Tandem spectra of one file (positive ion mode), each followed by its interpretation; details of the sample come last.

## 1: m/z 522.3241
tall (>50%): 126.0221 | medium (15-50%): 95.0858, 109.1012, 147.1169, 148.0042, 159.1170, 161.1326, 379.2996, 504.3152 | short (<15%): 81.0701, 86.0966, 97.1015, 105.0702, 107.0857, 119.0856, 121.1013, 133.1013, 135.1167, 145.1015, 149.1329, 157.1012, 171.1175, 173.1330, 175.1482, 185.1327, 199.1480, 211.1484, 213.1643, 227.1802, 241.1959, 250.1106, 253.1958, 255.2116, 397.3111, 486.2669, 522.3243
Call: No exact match. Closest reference: taurohyocholic acid, CC(CCC(=O)NCCS(=O)(=O)O)C1CCC2C3C(O)C(O)C4CC(O)CCC4(C)C3CCC12C ([M+H-2H2O]+ 480.2778), shifted by +42.0470 (+C3H6). (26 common, 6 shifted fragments) Ion formula C29H48NO5S+. The link is tentative. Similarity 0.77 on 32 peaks. Retention 4.5 min.
Assigned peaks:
- 81.0701 = C6H9+
- 95.0858 = C7H11+
- 105.0702 = C8H9+
- 107.0857 = C8H11+
- 109.1012 = C8H13+
- 119.0856 = C9H11+
- 121.1013 = C9H13+
- 126.0221 = C2H8NO3S+
- 133.1013 = C10H13+
- 135.1167 = C10H15+
- 145.1015 = C11H13+
- 147.1169 = C11H15+
- 149.1329 = C11H17+
- 157.1012 = C12H13+
- 159.1170 = C12H15+
- 161.1326 = C12H17+
- 171.1175 = C13H15+
- 173.1330 = C13H17+
- 175.1482 = C13H19+
- 185.1327 = C14H17+
- 199.1480 = C15H19+
- 213.1643 = C16H21+
- 227.1802 = C17H23+
- 241.1959 = C18H25+
- 250.1106 = C10H20NO4S+
- 255.2116 = C19H27+
- 379.2996 = C27H39O+
- 397.3111 = C27H41O2+
- 504.3152 = C29H46NO4S+
- 522.3243 = C29H48NO5S+ precursor

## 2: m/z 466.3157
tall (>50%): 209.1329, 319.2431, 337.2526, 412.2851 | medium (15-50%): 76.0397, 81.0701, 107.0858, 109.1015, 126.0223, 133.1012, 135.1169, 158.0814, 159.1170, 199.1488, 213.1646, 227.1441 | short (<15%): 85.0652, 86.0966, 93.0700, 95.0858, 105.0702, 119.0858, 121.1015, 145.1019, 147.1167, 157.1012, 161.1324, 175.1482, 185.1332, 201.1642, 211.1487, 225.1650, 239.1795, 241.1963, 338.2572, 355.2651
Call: [M+H]+, C26H43NO6, CC(CCC(=O)NCC(=O)O)C1CCC2C3C(O)CC4CC(O)CCC4(C)C3CC(O)C12C, glycocholic acid [level 2]. (Lipids and lipid-like molecules > Steroids and steroid derivatives). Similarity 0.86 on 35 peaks. Retention 4.5 min.
Assigned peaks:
- 76.0397 = C2H6NO2+
- 81.0701 = C6H9+
- 85.0652 = C5H9O+
- 93.0700 = C7H9+
- 95.0858 = C7H11+
- 105.0702 = C8H9+
- 107.0858 = C8H11+
- 109.1015 = C8H13+
- 119.0858 = C9H11+
- 121.1015 = C9H13+
- 133.1012 = C10H13+
- 135.1169 = C10H15+
- 145.1019 = C11H13+
- 147.1167 = C11H15+
- 157.1012 = C12H13+
- 158.0814 = C7H12NO3+ from *C(C)CCC(=O)NCC(=O)O
- 159.1170 = C12H15+
- 161.1324 = C12H17+
- 175.1482 = C13H19+
- 185.1332 = C14H17+
- 199.1488 = C15H19+
- 201.1642 = C15H21+
- 209.1329 = C16H17+
- 211.1487 = C16H19+
- 213.1646 = C16H21+
- 225.1650 = C17H21+
- 227.1441 = C16H19O+
- 239.1795 = C18H23+
- 241.1963 = C18H25+
- 319.2431 = C24H31+
- 337.2526 = C24H33O+
- 355.2651 = C24H35O2+
- 412.2851 = C26H38NO3+

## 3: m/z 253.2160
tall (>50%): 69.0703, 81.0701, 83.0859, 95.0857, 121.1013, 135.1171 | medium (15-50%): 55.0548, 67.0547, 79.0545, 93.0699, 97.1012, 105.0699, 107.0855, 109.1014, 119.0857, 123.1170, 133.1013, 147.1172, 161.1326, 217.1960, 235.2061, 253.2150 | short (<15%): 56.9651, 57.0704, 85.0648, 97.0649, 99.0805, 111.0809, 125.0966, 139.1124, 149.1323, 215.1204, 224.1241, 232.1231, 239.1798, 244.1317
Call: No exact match. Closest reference: FA 18:2;O ([M+H]+ 297.2424), shifted by -44.0262 (-C2H4O). (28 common, 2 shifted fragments) Ion C16H29O2+, neutral C16H28O2. The link is tentative. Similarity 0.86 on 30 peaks. Retention 4.5 min.
Assigned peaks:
- 55.0548 = C4H7+
- 57.0704 = C4H9+
- 67.0547 = C5H7+
- 69.0703 = C5H9+
- 79.0545 = C6H7+
- 81.0701 = C6H9+
- 83.0859 = C6H11+
- 85.0648 = C5H9O+
- 93.0699 = C7H9+
- 95.0857 = C7H11+
- 97.0649 = C6H9O+
- 97.1012 = C7H13+
- 99.0805 = C6H11O+
- 105.0699 = C8H9+
- 107.0855 = C8H11+
- 109.1014 = C8H13+
- 111.0809 = C7H11O+
- 119.0857 = C9H11+
- 121.1013 = C9H13+
- 123.1170 = C9H15+
- 125.0966 = C8H13O+
- 133.1013 = C10H13+
- 135.1171 = C10H15+
- 139.1124 = C9H15O+
- 149.1323 = C11H17+
- 217.1960 = C16H25+
- 235.2061 = C16H27O+
- 253.2150 = C16H29O2+ precursor

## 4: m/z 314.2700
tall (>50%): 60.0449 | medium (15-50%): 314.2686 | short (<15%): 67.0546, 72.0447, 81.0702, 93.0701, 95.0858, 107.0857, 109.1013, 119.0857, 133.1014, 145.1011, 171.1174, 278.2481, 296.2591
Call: The ion is C18H36NO3+. (p = 1.00). Retention 4.5 min.
Possible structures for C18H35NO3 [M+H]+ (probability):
- 12-[5-hydroxy-6-(hydroxymethyl)piperidin-2-yl]dodecan-2-one, CC(=O)CCCCCCCCCCC1CCC(O)C(CO)N1: 0.06
- Prosopinine, CCC(=O)CCCCCCCCCC1CCC(O)C(CO)N1: 0.05
- 12-[5-hydroxy-6-(hydroxymethyl)piperidin-2-yl]dodecan-6-one, CCCCCC(=O)CCCCCCC1CCC(O)C(CO)N1: 0.04
- something else: 0.85
Assigned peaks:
- 60.0449 = C2H6NO+
- 67.0546 = C5H7+
- 72.0447 = C3H6NO+
- 81.0702 = C6H9+
- 93.0701 = C7H9+
- 95.0858 = C7H11+
- 107.0857 = C8H11+
- 109.1013 = C8H13+
- 119.0857 = C9H11+
- 133.1014 = C10H13+
- 145.1011 = C11H13+
- 171.1174 = C13H15+
- 278.2481 = C18H32NO+
- 296.2591 = C18H34NO2+
- 314.2686 = C18H36NO3+ precursor

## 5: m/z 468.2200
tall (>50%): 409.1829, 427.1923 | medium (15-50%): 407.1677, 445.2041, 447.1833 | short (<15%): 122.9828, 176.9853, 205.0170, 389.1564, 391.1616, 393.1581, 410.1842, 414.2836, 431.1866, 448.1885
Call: Unknown. Retention 5.0 min.

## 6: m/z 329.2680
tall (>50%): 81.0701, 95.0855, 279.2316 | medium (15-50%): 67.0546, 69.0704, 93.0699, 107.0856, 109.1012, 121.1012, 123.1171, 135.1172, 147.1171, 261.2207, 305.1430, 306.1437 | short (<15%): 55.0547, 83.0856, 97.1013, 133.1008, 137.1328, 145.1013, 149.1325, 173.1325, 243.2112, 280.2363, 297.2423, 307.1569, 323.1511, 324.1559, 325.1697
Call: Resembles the [M+H-H2O]+ spectrum of FA 18:1;O methyl ester (m/z 295.2632); the precursor differs by +H2O2. 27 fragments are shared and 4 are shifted. Ion formula C19H37O4+. Treat the relationship as a lead only. Retention 5.0 min.
Assigned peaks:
- 55.0547 = C4H7+
- 67.0546 = C5H7+
- 69.0704 = C5H9+
- 81.0701 = C6H9+
- 83.0856 = C6H11+
- 93.0699 = C7H9+
- 95.0855 = C7H11+
- 97.1013 = C7H13+
- 107.0856 = C8H11+
- 109.1012 = C8H13+
- 121.1012 = C9H13+
- 123.1171 = C9H15+
- 133.1008 = C10H13+
- 135.1172 = C10H15+
- 137.1328 = C10H17+
- 147.1171 = C11H15+
- 149.1325 = C11H17+
- 279.2316 = C18H31O2+
- 297.2423 = C18H33O3+

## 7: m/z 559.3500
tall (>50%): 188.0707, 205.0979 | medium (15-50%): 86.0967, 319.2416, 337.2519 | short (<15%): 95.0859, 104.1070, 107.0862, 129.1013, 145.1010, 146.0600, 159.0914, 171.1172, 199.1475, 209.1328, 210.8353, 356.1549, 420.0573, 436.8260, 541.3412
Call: The ion is C35H47N2O4+. Likely class: Steroids and steroid derivatives. (p = 1.00). Retention 5.2 min.
Assigned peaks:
- 86.0967 = C5H12N+
- 95.0859 = C7H11+
- 104.1070 = C5H14NO+
- 107.0862 = C8H11+
- 145.1010 = C11H13+
- 146.0600 = C9H8NO+
- 159.0914 = C10H11N2+
- 171.1172 = C13H15+
- 188.0707 = C11H10NO2+
- 199.1475 = C15H19+
- 205.0979 = C11H13N2O2+
- 209.1328 = C16H17+
- 319.2416 = C24H31+
- 337.2519 = C24H33O+
- 541.3412 = C35H45N2O3+

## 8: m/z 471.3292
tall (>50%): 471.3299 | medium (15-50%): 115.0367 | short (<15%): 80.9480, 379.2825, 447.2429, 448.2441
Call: Ion C24H48NaO7+, likely [M+Na]+ of C24H48O7; structure open. (p = 0.94). Retention 5.3 min.
Assigned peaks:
- 115.0367 = C3H8NaO3+
- 379.2825 = C21H40NaO4+
- 471.3299 = C24H48NaO7+ precursor

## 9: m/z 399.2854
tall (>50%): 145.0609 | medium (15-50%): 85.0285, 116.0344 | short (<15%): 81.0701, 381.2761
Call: The ion is C21H39N2O5+. Likely class: Carboxylic acids and derivatives. (p = 0.92). Retention 6.0 min.
Assigned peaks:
- 81.0701 = C6H9+
- 85.0285 = C4H5O2+
- 116.0344 = C4H6NO3+
- 145.0609 = C5H9N2O3+
- 381.2761 = C21H37N2O4+

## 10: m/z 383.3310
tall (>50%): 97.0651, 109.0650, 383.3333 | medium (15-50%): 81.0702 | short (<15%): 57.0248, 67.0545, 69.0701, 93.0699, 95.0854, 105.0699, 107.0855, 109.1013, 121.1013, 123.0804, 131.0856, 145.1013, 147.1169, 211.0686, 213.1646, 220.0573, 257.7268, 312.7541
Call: The ion is C27H43O+. Likely class: Steroids and steroid derivatives. (p = 1.00). Retention 6.1 min.
Possible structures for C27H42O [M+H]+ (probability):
- CC(C)=CCCC(C)C1CCC2C3CC=C4CC(=O)CCC4(C)C3CCC12C: 0.30
- CCC(C)C=CC(C)C1CCC2C3CCC4=CC(=O)CCC4(C)C3CCC12C: 0.06
- something else: 0.64
Assigned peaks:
- 67.0545 = C5H7+
- 69.0701 = C5H9+
- 81.0702 = C6H9+
- 93.0699 = C7H9+
- 95.0854 = C7H11+
- 97.0651 = C6H9O+
- 105.0699 = C8H9+
- 107.0855 = C8H11+
- 109.0650 = C7H9O+
- 109.1013 = C8H13+
- 121.1013 = C9H13+
- 123.0804 = C8H11O+
- 131.0856 = C10H11+
- 145.1013 = C11H13+
- 147.1169 = C11H15+
- 213.1646 = C16H21+
- 383.3333 = C27H43O+ precursor

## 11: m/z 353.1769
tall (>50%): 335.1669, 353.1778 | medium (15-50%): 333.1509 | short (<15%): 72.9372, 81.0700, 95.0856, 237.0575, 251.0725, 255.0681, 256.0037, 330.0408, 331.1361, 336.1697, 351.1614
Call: Formula C20H21FN4O ([M+H]+), rings plus double bonds: 12. No structure assigned. Retention 6.4 min.
Assigned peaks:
- 81.0700 = C6H9+
- 95.0856 = C7H11+
- 237.0575 = C13H6FN4+
- 251.0725 = C14H8FN4+
- 255.0681 = C13H8FN4O+
- 335.1669 = C20H20FN4+
- 353.1778 = C20H22FN4O+ precursor

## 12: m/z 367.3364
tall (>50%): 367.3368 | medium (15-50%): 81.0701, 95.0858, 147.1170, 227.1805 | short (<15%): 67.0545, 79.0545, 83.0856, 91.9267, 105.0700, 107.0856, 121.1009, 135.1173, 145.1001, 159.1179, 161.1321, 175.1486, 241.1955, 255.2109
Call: The ion is C27H43+. Likely class: Steroids and steroid derivatives. (p = 0.97). Retention 6.5 min.
Possible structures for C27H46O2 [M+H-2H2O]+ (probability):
- 7alpha-hydroxy-5beta-cholestan-3-one, CC(C)CCCC(C)C1CCC2C3C(O)CC4CC(=O)CCC4(C)C3CCC12C: 0.07
- 22R-hydroxycholesterol (LMST01010086), CC(C)CCC(O)C(C)C1CCC2C3CC=C4CC(O)CCC4(C)C3CCC12C: 0.05
- 20S-Hydroxycholesterol, CC(C)CCCC(C)(O)C1CCC2C3CC=C4CC(O)CCC4(C)C3CCC21C: 0.04
- 5Alpha-Cholestan-3Beta-Ol-6-One, CC(C)CCCC(C)C1CCC2C3CC(=O)C4CC(O)CCC4(C)C3CCC12C: 0.03
- something else: 0.81
Assigned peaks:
- 67.0545 = C5H7+
- 79.0545 = C6H7+
- 81.0701 = C6H9+
- 83.0856 = C6H11+
- 95.0858 = C7H11+
- 105.0700 = C8H9+
- 107.0856 = C8H11+
- 121.1009 = C9H13+
- 135.1173 = C10H15+
- 147.1170 = C11H15+
- 159.1179 = C12H15+
- 161.1321 = C12H17+
- 175.1486 = C13H19+
- 227.1805 = C17H23+
- 241.1955 = C18H25+
- 255.2109 = C19H27+
- 367.3368 = C27H43+ precursor

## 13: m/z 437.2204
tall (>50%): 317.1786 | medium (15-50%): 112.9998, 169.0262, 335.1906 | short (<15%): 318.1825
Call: Unknown. Retention 6.9 min.

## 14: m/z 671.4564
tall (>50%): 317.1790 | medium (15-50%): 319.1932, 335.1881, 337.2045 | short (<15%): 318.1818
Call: No annotation. Retention 7.5 min.

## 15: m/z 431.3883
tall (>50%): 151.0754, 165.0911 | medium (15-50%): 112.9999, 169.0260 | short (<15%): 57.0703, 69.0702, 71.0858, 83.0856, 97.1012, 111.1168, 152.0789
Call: The ion is C29H51O2+. Likely class: Prenol lipids. (p = 1.00). Retention 7.5 min.
Possible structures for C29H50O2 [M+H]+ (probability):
- alpha-Tocopherol, Cc1c(C)c2c(c(C)c1O)CCC(C)(CCCC(C)CCCC(C)CCCC(C)C)O2: 0.08
- CCc1c(O)cc(C)c2c1CCC(C)(CCCC(C)CCCC(C)CCCC(C)C)O2: 0.04
- CC1=C(C)C(=O)C(CCC(C)(C)CCCC(C)CCCC(C)CCCC(C)C)=CC1=O (in silico): 0.03
- something else: 0.85
Assigned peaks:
- 57.0703 = C4H9+
- 69.0702 = C5H9+
- 71.0858 = C5H11+
- 83.0856 = C6H11+
- 97.1012 = C7H13+
- 111.1168 = C8H15+
- 151.0754 = C9H11O2+
- 165.0911 = C10H13O2+

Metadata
Sample origin: Mus musculus
MS platform: Q Exactive
Extract: methanol-water (1:1)
Material: ileum
Method: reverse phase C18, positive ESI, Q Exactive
Data set: ABX 3D Mouse Plates 1-16
Repository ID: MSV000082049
